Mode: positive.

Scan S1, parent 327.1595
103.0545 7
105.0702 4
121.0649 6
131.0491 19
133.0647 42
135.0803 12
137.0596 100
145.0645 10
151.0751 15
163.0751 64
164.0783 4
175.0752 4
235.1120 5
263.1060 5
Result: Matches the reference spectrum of Secoisolariciresinol. Formula C20H26O6, ion [M+H-2H2O]+, structure COc1cc(CC(CO)C(CO)Cc2ccc(O)c(OC)c2)ccc1O. Class: Dibenzylbutane lignans. Observed at 2.4 min.
Peaks:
103.0545 = C8H7+
105.0702 = C8H9+
121.0649 = C8H9O+
131.0491 = C9H7O+ (loss of C11H16O3)
133.0647 = C9H9O+ (loss of C11H14O3)
135.0803 = C9H11O+ (loss of C11H12O3)
137.0596 = C8H9O2+ from *Cc1ccc(O)c(OC)c1
145.0645 = C10H9O+ (loss of C10H14O3)
151.0751 = C9H11O2+ (loss of C11H12O2)
163.0751 = C10H11O2+ (loss of C10H12O2)
175.0752 = C11H11O2+ (loss of C9H12O2)
235.1120 = C17H15O+ (loss of C3H8O3)

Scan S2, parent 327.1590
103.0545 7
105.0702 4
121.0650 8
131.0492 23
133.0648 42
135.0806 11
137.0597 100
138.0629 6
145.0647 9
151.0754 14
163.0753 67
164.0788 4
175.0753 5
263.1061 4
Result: [M+H-2H2O]+ of Secoisolariciresinol (C20H26O6); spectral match. COc1cc(CC(CO)C(CO)Cc2ccc(O)c(OC)c2)ccc1O. Belongs to Lignans, neolignans and related compounds > Dibenzylbutane lignans. Observed at 2.8 min.
Peaks:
103.0545 = C8H7+
105.0702 = C8H9+
121.0650 = C8H9O+
131.0492 = C9H7O+ (loss of C11H16O3)
133.0648 = C9H9O+ (loss of C11H14O3)
135.0806 = C9H11O+ (loss of C11H12O3)
137.0597 = C8H9O2+ from *Cc1ccc(O)c(OC)c1
145.0647 = C10H9O+ (loss of C10H14O3)
151.0754 = C9H11O2+ (loss of C11H12O2)
163.0753 = C10H11O2+ (loss of C10H12O2)
175.0753 = C11H11O2+ (loss of C9H12O2)
263.1061 = C18H15O2+ (loss of C2H8O2)

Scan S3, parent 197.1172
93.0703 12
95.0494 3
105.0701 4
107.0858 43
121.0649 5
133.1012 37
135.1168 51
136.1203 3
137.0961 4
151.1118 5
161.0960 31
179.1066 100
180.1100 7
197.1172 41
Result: [M+H]+, C11H16O3, CC1(C)CC(O)CC2(C)OC(=O)C=C12, Loliolide [level 2] No standard was run, so an isomer is possible. Compound class: Organoheterocyclic compounds > Benzofurans. Observed at 2.2 min.
Peaks:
93.0703 = C7H9+ (loss of C4H8O3)
95.0494 = C6H7O+ (loss of C5H10O2)
105.0701 = C8H9+ (loss of C3H8O3)
107.0858 = C8H11+ (loss of C3H6O3)
121.0649 = C8H9O+ (loss of C3H8O2)
133.1012 = C10H13+ (loss of CH2O2 + H2O)
135.1168 = C10H15+ (loss of CH2O3)
137.0961 = C9H13O+ (loss of C2H4O2)
151.1118 = C10H15O+ (loss of CH2O2)
161.0960 = C11H13O+ (loss of 2 H2O)
179.1066 = C11H15O2+ (loss of H2O)
197.1172 = C11H17O3+ (precursor)

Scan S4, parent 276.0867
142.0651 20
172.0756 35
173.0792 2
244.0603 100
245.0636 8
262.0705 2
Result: Not annotated. Observed at 2.4 min.

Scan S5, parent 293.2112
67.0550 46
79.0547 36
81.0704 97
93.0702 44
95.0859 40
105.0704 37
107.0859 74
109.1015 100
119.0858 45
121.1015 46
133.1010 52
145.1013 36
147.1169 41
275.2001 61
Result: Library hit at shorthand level: FA 18:2;O3 | C18H32O5 | [M+H-2H2O]+. Only the carbons, unsaturation and extra oxygens of the chain are known. Belongs to fatty acid. Observed at 3.3 min.
Peaks:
67.0550 = C5H7+
79.0547 = C6H7+
81.0704 = C6H9+
93.0702 = C7H9+
95.0859 = C7H11+ (loss of C11H18O3)
105.0704 = C8H9+ (loss of C10H20O3)
107.0859 = C8H11+ (loss of C10H18O3)
109.1015 = C8H13+ (loss of C10H16O3)
119.0858 = C9H11+ (loss of C9H18O3)
121.1015 = C9H13+ (loss of C9H16O3)
133.1010 = C10H13+ (loss of C8H16O3)
145.1013 = C11H13+ (loss of C7H16O3)
147.1169 = C11H15+ (loss of C7H14O3)
275.2001 = C18H27O2+ (loss of H2O)

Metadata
Organism or sample type: Euphorbiaceae
MS platform: Q-Exactive Plus
Preparation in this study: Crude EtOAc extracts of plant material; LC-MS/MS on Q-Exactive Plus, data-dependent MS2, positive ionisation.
Extract: ethyl acetate
Material: plant crude extract
Setting: New Caledonia
Method: Q-Exactive Plus, ddMS2, positive mode
Study: New Caledonian Euphorbiaceae part2
Repository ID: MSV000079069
